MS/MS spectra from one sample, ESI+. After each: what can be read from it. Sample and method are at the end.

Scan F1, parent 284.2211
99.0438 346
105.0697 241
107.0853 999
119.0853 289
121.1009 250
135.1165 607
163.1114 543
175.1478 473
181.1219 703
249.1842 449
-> C16H30NO3+; most likely C16H26O3 as [M+NH4]+. No structure assigned. RT 4.4 min.
Assigned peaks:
- 249.1842 C16H25O2+ loss of H2O + NH3
- 181.1219 C11H17O2+
- 175.1478 C13H19+
- 135.1165 C10H15+
- 121.1009 C9H13+
- 119.0853 C9H11+
- 107.0853 C8H11+
- 105.0697 C8H9+
- 99.0438 C5H7O2+

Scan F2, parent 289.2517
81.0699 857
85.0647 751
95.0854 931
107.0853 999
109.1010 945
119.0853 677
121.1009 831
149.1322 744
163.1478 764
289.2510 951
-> The ion is C20H33O+. RT 4.4 min.
Assigned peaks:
- 289.2510 C20H33O+ precursor
- 163.1478 C12H19+
- 149.1322 C11H17+
- 121.1009 C9H13+
- 119.0853 C9H11+
- 109.1010 C8H13+
- 107.0853 C8H11+
- 95.0854 C7H11+
- 85.0647 C5H9O+
- 81.0699 C6H9+

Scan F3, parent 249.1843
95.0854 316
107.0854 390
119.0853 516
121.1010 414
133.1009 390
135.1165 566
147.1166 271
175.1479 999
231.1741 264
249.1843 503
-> The ion is C16H25O2+. Class: Prenol lipids. Co-elutes with F1, which gives this ion as a fragment: possibly formed in the source. RT 4.4 min.
Assigned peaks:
- 249.1843 C16H25O2+ precursor
- 231.1741 C16H23O+ loss of H2O
- 175.1479 C13H19+ loss of C3H6O2
- 147.1166 C11H15+
- 135.1165 C10H15+
- 133.1009 C10H13+
- 121.1010 C9H13+
- 119.0853 C9H11+
- 107.0854 C8H11+
- 95.0854 C7H11+

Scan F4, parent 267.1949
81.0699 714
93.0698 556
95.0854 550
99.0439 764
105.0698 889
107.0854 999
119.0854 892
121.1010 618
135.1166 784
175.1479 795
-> C16H27O3+; most likely C16H26O3 as [M+H]+. No structure assigned. RT 4.5 min.
Assigned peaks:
- 175.1479 C13H19+ loss of C3H8O3
- 135.1166 C10H15+
- 121.1010 C9H13+
- 119.0854 C9H11+
- 107.0854 C8H11+
- 105.0698 C8H9+
- 99.0439 C5H7O2+
- 95.0854 C7H11+
- 93.0698 C7H9+
- 81.0699 C6H9+

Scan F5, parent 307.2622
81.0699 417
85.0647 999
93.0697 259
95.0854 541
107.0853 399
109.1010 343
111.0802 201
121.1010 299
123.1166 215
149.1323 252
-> The ion is C20H35O2+. RT 4.5 min.
Assigned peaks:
- 149.1323 C11H17+
- 123.1166 C9H15+
- 121.1010 C9H13+
- 111.0802 C7H11O+
- 109.1010 C8H13+
- 107.0853 C8H11+
- 95.0854 C7H11+
- 93.0697 C7H9+
- 85.0647 C5H9O+
- 81.0699 C6H9+

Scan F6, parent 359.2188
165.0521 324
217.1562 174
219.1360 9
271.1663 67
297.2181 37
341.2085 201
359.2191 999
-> C20H32NaO4+; most likely C20H32O4 as [M+Na]+. No structure assigned. RT 4.5 min.
Assigned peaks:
- 359.2191 C20H32NaO4+ precursor
- 341.2085 C20H30NaO3+ loss of H2O
- 297.2181 C19H30NaO+ loss of CH2O3
- 271.1663 C16H24NaO2+ loss of C4H8O2
- 217.1562 C13H22NaO+
- 165.0521 C7H10NaO3+

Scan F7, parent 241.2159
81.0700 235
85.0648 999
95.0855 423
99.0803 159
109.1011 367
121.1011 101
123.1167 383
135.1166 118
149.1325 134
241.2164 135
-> C15H29O2+; most likely C15H28O2 as [M+H]+. No structure assigned. RT 4.5 min.
Assigned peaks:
- 241.2164 C15H29O2+ precursor
- 123.1167 C9H15+
- 121.1011 C9H13+
- 109.1011 C8H13+
- 99.0803 C6H11O+
- 95.0855 C7H11+
- 85.0648 C5H9O+
- 81.0700 C6H9+

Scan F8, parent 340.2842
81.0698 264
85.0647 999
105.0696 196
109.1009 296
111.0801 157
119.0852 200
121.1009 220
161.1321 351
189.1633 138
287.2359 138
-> C20H38NO3+; most likely C20H34O3 as [M+NH4]+. No structure assigned. RT 4.6 min.
Assigned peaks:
- 287.2359 C20H31O+ loss of 2 H2O + NH3
- 161.1321 C12H17+
- 121.1009 C9H13+
- 119.0852 C9H11+
- 111.0801 C7H11O+
- 109.1009 C8H13+
- 105.0696 C8H9+
- 85.0647 C5H9O+
- 81.0698 C6H9+

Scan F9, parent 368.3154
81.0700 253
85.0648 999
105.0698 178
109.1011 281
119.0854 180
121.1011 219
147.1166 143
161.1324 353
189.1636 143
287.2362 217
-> C22H42NO3+ fits the precursor and fragments; [M+H]+ of C22H41NO3. Structure not assigned. RT 4.6 min.
Assigned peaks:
- 287.2362 C20H31O+ loss of C2H11NO2
- 189.1636 C14H21+
- 161.1324 C12H17+
- 147.1166 C11H15+
- 121.1011 C9H13+
- 119.0854 C9H11+
- 109.1011 C8H13+
- 105.0698 C8H9+
- 85.0648 C5H9O+
- 81.0700 C6H9+

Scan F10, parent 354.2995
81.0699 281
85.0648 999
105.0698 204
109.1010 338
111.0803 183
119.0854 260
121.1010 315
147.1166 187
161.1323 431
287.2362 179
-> The ion is C21H40NO3+. RT 4.6 min.
Assigned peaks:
- 287.2362 C20H31O+ loss of CH9NO2
- 161.1323 C12H17+
- 147.1166 C11H15+
- 121.1010 C9H13+
- 119.0854 C9H11+
- 111.0803 C7H11O+
- 109.1010 C8H13+
- 105.0698 C8H9+
- 85.0648 C5H9O+
- 81.0699 C6H9+

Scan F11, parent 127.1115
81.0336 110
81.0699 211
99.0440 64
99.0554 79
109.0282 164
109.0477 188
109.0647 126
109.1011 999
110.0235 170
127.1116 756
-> The ion is C8H15O+. RT 4.6 min.
Assigned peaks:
- 127.1116 C8H15O+ precursor
- 109.1011 C8H13+ loss of H2O
- 81.0699 C6H9+ loss of C2H6O

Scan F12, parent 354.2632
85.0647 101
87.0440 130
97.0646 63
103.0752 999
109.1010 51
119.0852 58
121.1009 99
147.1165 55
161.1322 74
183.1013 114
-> C20H36NO4+; most likely C20H32O4 as [M+NH4]+. No structure assigned. RT 4.6 min.
Assigned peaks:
- 183.1013 C10H15O3+
- 161.1322 C12H17+
- 147.1165 C11H15+
- 121.1009 C9H13+
- 119.0852 C9H11+
- 109.1010 C8H13+
- 103.0752 C5H11O2+
- 97.0646 C6H9O+
- 87.0440 C4H7O2+
- 85.0647 C5H9O+

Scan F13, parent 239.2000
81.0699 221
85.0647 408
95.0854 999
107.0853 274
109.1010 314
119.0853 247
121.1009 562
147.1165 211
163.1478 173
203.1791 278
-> C15H27O2+; most likely C15H26O2 as [M+H]+. No structure assigned. RT 4.7 min.
Assigned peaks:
- 203.1791 C15H23+ loss of 2 H2O
- 163.1478 C12H19+ loss of C3H8O2
- 121.1009 C9H13+
- 119.0853 C9H11+
- 109.1010 C8H13+
- 107.0853 C8H11+
- 95.0854 C7H11+
- 85.0647 C5H9O+
- 81.0699 C6H9+

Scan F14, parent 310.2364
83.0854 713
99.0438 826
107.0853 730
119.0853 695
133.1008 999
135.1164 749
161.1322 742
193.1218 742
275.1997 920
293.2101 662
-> The ion is best explained as C18H32NO3+. RT 4.7 min.
Assigned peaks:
- 293.2101 C18H29O3+ loss of NH3
- 275.1997 C18H27O2+ loss of H2O + NH3
- 193.1218 C12H17O2+
- 161.1322 C12H17+
- 135.1164 C10H15+
- 133.1008 C10H13+
- 119.0853 C9H11+
- 107.0853 C8H11+
- 99.0438 C5H7O2+
- 83.0854 C6H11+

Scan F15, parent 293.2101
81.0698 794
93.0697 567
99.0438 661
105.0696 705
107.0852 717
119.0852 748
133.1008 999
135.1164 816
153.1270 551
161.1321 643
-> The ion is C18H29O3+. May be an in-source fragment of F14. RT 4.8 min.
Assigned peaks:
- 161.1321 C12H17+
- 153.1270 C10H17O+
- 135.1164 C10H15+
- 133.1008 C10H13+
- 119.0852 C9H11+
- 107.0852 C8H11+
- 105.0696 C8H9+
- 99.0438 C5H7O2+
- 93.0697 C7H9+
- 81.0698 C6H9+

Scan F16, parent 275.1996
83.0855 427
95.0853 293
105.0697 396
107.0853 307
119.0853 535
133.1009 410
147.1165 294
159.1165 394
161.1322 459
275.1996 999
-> The ion is C18H27O2+. Co-elutes with F14, which gives this ion as a fragment: possibly formed in the source. RT 4.8 min.
Assigned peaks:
- 275.1996 C18H27O2+ precursor
- 161.1322 C12H17+
- 159.1165 C12H15+
- 147.1165 C11H15+
- 133.1009 C10H13+
- 119.0853 C9H11+
- 107.0853 C8H11+
- 105.0697 C8H9+
- 95.0853 C7H11+
- 83.0855 C6H11+

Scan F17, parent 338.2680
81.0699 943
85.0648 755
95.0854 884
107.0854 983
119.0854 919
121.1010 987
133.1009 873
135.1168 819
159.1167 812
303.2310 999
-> The ion is C20H36NO3+. RT 4.8 min.
Assigned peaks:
- 303.2310 C20H31O2+ loss of H2O + NH3
- 159.1167 C12H15+
- 135.1168 C10H15+
- 133.1009 C10H13+
- 121.1010 C9H13+
- 119.0854 C9H11+
- 107.0854 C8H11+
- 95.0854 C7H11+
- 85.0648 C5H9O+
- 81.0699 C6H9+

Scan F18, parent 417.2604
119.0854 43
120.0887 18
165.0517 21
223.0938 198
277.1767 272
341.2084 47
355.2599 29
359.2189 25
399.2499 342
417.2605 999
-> C23H38NaO5+; most likely C23H38O5 as [M+Na]+. No structure assigned. RT 4.8 min.
Ranked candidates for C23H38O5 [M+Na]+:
- tylactone, CCC1CC(C)C(=O)C=CC(C)=CC(C)C(CC)OC(=O)CC(O)C(C)C1O, p=29%
- CCC(O)C(C)C=CCC(C)C=CC1OC1(C)C1OC(CC(=O)O)CCC1C (in silico), p=7%
- not listed, p=64%
Assigned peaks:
- 417.2605 C23H38NaO5+ precursor
- 399.2499 C23H36NaO4+ loss of H2O
- 359.2189 C20H32NaO4+ loss of C3H6O
- 355.2599 C22H36NaO2+ loss of CH2O3
- 341.2084 C20H30NaO3+ loss of C3H8O2
- 277.1767 C15H26NaO3+
- 223.0938 C10H16NaO4+
- 165.0517 C7H10NaO3+
- 119.0854 C9H11+

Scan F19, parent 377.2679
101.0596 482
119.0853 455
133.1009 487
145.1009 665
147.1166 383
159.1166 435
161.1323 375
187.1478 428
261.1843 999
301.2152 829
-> The ion is C23H37O4+. RT 4.8 min.
Assigned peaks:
- 301.2152 C20H29O2+ loss of C3H8O2
- 261.1843 C17H25O2+
- 187.1478 C14H19+
- 161.1323 C12H17+
- 159.1166 C12H15+
- 147.1166 C11H15+
- 145.1009 C11H13+
- 133.1009 C10H13+
- 119.0853 C9H11+
- 101.0596 C5H9O2+

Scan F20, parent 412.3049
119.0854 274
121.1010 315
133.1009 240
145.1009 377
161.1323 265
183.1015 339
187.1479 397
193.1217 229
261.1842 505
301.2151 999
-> Ion formula probably C23H42NO5+. RT 4.8 min.
Assigned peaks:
- 301.2151 C20H29O2+
- 193.1217 C12H17O2+
- 187.1479 C14H19+
- 183.1015 C10H15O3+
- 161.1323 C12H17+
- 145.1009 C11H13+
- 133.1009 C10H13+
- 121.1010 C9H13+
- 119.0854 C9H11+

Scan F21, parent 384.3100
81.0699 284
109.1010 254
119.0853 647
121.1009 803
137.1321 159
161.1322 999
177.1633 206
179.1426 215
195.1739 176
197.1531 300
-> Ion formula probably C22H42NO4+. RT 4.9 min.
Assigned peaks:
- 197.1531 C12H21O2+
- 195.1739 C13H23O+
- 179.1426 C12H19O+
- 177.1633 C13H21+
- 161.1322 C12H17+
- 137.1321 C10H17+
- 121.1009 C9H13+
- 119.0853 C9H11+
- 109.1010 C8H13+
- 81.0699 C6H9+

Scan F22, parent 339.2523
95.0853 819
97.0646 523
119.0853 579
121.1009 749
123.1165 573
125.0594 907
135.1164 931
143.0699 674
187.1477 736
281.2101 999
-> C20H35O4+; most likely C20H34O4 as [M+H]+. No structure assigned. RT 4.9 min.
Assigned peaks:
- 281.2101 C17H29O3+ loss of C3H6O
- 143.0699 C7H11O3+
- 135.1164 C10H15+
- 125.0594 C7H9O2+
- 123.1165 C9H15+
- 121.1009 C9H13+
- 119.0853 C9H11+
- 97.0646 C6H9O+
- 95.0853 C7H11+

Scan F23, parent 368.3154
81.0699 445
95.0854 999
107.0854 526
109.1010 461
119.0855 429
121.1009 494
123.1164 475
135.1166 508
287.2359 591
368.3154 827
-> C22H42NO3+; most likely C22H38O3 as [M+NH4]+. No structure assigned. RT 4.9 min.
Assigned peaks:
- 368.3154 C22H42NO3+ precursor
- 287.2359 C20H31O+ loss of C2H11NO2
- 135.1166 C10H15+
- 123.1164 C9H15+
- 121.1009 C9H13+
- 119.0855 C9H11+
- 109.1010 C8H13+
- 107.0854 C8H11+
- 95.0854 C7H11+
- 81.0699 C6H9+

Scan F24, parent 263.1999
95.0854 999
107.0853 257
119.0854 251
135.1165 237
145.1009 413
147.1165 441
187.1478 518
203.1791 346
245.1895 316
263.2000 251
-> The ion is C17H27O2+. RT 5.0 min.
Assigned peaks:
- 263.2000 C17H27O2+ precursor
- 245.1895 C17H25O+ loss of H2O
- 203.1791 C15H23+ loss of C2H4O2
- 187.1478 C14H19+ loss of C3H8O2
- 147.1165 C11H15+
- 145.1009 C11H13+
- 135.1165 C10H15+
- 119.0854 C9H11+
- 107.0853 C8H11+
- 95.0854 C7H11+

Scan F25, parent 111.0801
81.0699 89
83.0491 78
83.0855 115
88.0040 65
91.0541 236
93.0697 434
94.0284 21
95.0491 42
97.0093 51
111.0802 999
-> The ion is C7H11O+. RT 5.0 min.
Assigned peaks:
- 111.0802 C7H11O+ precursor
- 95.0491 C6H7O+ loss of CH4
- 93.0697 C7H9+ loss of H2O
- 83.0855 C6H11+ loss of CO
- 83.0491 C5H7O+ loss of C2H4
- 81.0699 C6H9+ loss of CH2O

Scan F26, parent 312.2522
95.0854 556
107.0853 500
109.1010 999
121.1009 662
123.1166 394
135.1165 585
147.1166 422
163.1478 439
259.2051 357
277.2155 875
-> C18H34NO3+; most likely C18H30O3 as [M+NH4]+. No structure assigned. RT 5.0 min.
Assigned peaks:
- 277.2155 C18H29O2+ loss of H2O + NH3
- 259.2051 C18H27O+ loss of 2 H2O + NH3
- 163.1478 C12H19+
- 147.1166 C11H15+
- 135.1165 C10H15+
- 123.1166 C9H15+
- 121.1009 C9H13+
- 109.1010 C8H13+
- 107.0853 C8H11+
- 95.0854 C7H11+

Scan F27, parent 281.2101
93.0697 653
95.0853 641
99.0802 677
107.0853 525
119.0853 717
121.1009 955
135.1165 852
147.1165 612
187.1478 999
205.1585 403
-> The ion is C17H29O3+. RT 5.0 min.
Assigned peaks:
- 205.1585 C14H21O+ loss of C3H8O2
- 187.1478 C14H19+ loss of C3H10O3
- 147.1165 C11H15+
- 135.1165 C10H15+
- 121.1009 C9H13+
- 119.0853 C9H11+
- 107.0853 C8H11+
- 99.0802 C6H11O+
- 95.0853 C7H11+
- 93.0697 C7H9+

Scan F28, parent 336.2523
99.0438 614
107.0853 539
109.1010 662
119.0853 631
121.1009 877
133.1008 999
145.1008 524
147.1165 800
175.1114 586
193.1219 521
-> The ion is C20H34NO3+. RT 5.1 min.
Assigned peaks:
- 193.1219 C12H17O2+
- 175.1114 C12H15O+
- 147.1165 C11H15+
- 145.1008 C11H13+
- 133.1008 C10H13+
- 121.1009 C9H13+
- 119.0853 C9H11+
- 109.1010 C8H13+
- 107.0853 C8H11+
- 99.0438 C5H7O2+

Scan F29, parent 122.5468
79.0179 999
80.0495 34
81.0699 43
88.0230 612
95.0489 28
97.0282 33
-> Unassigned. RT 5.1 min.

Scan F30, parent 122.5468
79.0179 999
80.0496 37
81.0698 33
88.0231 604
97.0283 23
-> Not annotated. RT 5.2 min.

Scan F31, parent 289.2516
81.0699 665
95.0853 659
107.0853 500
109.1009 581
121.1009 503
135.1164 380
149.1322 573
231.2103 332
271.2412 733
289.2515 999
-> C20H33O+; most likely C20H32O as [M+H]+. No structure assigned. RT 5.2 min.
Assigned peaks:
- 289.2515 C20H33O+ precursor
- 271.2412 C20H31+ loss of H2O
- 231.2103 C17H27+ loss of C3H6O
- 149.1322 C11H17+
- 135.1164 C10H15+
- 121.1009 C9H13+
- 109.1009 C8H13+
- 107.0853 C8H11+
- 95.0853 C7H11+
- 81.0699 C6H9+

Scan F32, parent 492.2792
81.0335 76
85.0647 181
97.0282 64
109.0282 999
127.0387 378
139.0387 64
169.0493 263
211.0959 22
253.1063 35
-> C23H42NO10+; most likely C23H38O10 as [M+NH4]+. No structure assigned. Class: Carboxylic acids and derivatives. RT 5.2 min.
Assigned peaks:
- 169.0493 C8H9O4+
- 139.0387 C7H7O3+
- 127.0387 C6H7O3+
- 109.0282 C6H5O2+
- 97.0282 C5H5O2+
- 85.0647 C5H9O+
- 81.0335 C5H5O+

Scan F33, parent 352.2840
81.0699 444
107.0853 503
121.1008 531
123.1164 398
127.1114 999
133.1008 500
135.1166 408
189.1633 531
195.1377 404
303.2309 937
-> Ion formula probably C21H38NO3+. RT 5.3 min.
Assigned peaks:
- 303.2309 C20H31O2+ loss of CH7NO
- 195.1377 C12H19O2+
- 189.1633 C14H21+
- 135.1166 C10H15+
- 133.1008 C10H13+
- 127.1114 C8H15O+
- 123.1164 C9H15+
- 121.1008 C9H13+
- 107.0853 C8H11+
- 81.0699 C6H9+

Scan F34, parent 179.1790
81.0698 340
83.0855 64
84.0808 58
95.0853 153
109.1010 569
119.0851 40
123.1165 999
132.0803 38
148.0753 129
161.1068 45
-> The ion is C13H23+. RT 5.3 min.
Assigned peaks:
- 123.1165 C9H15+ loss of C4H8
- 109.1010 C8H13+ loss of C5H10
- 95.0853 C7H11+ loss of C6H12
- 83.0855 C6H11+ loss of C7H12
- 81.0698 C6H9+ loss of C7H14

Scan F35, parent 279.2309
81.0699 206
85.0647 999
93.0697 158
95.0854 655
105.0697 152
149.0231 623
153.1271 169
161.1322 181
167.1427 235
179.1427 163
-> The ion is C18H31O2+. RT 5.4 min.
Assigned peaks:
- 179.1427 C12H19O+
- 167.1427 C11H19O+
- 161.1322 C12H17+
- 153.1271 C10H17O+
- 105.0697 C8H9+
- 95.0854 C7H11+
- 93.0697 C7H9+
- 85.0647 C5H9O+
- 81.0699 C6H9+

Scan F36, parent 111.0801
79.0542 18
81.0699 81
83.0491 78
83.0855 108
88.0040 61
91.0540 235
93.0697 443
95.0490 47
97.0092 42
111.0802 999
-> C7H11O+; most likely C7H10O as [M+H]+. No structure assigned. RT 5.5 min.
Ranked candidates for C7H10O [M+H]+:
- 3-methyl-2-cyclohexen-1-one, CC1=CC(=O)CCC1, p=29%
- Norcamphor, O=C1CC2CCC1C2, p=7%
- 1-(cyclopenten-1-yl)ethanone, CC(=O)C1=CCCC1, p=3%
- not listed, p=61%
Assigned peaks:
- 111.0802 C7H11O+ precursor
- 95.0490 C6H7O+ loss of CH4
- 93.0697 C7H9+ loss of H2O
- 83.0855 C6H11+ loss of CO
- 83.0491 C5H7O+ loss of C2H4
- 81.0699 C6H9+ loss of CH2O
- 79.0542 C6H7+ loss of CH4O

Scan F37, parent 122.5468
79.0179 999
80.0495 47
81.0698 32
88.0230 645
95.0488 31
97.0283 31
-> Unknown. RT 5.5 min.

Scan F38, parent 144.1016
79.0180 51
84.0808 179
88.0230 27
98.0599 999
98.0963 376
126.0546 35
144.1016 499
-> The ion is C7H14NO2+. RT 5.8 min.
Assigned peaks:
- 144.1016 C7H14NO2+ precursor
- 98.0963 C6H12N+ loss of CH2O2
- 98.0599 C5H8NO+ loss of C2H6O
- 84.0808 C5H10N+ loss of C2H4O2
- 79.0180 C5H3O+ loss of C2H11NO

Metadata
Mass spectrometer: Q Exactive
Study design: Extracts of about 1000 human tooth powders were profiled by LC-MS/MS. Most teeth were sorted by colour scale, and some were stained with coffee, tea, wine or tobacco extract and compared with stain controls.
Sample metadata: run type: standard; extract: methanol-water (1:1); material: tobacco stain extract; method: C18 reverse phase, ESI positive, Q Exactive
Project: phase2 1000 teeth
Keywords: Teeth, Stains
MassIVE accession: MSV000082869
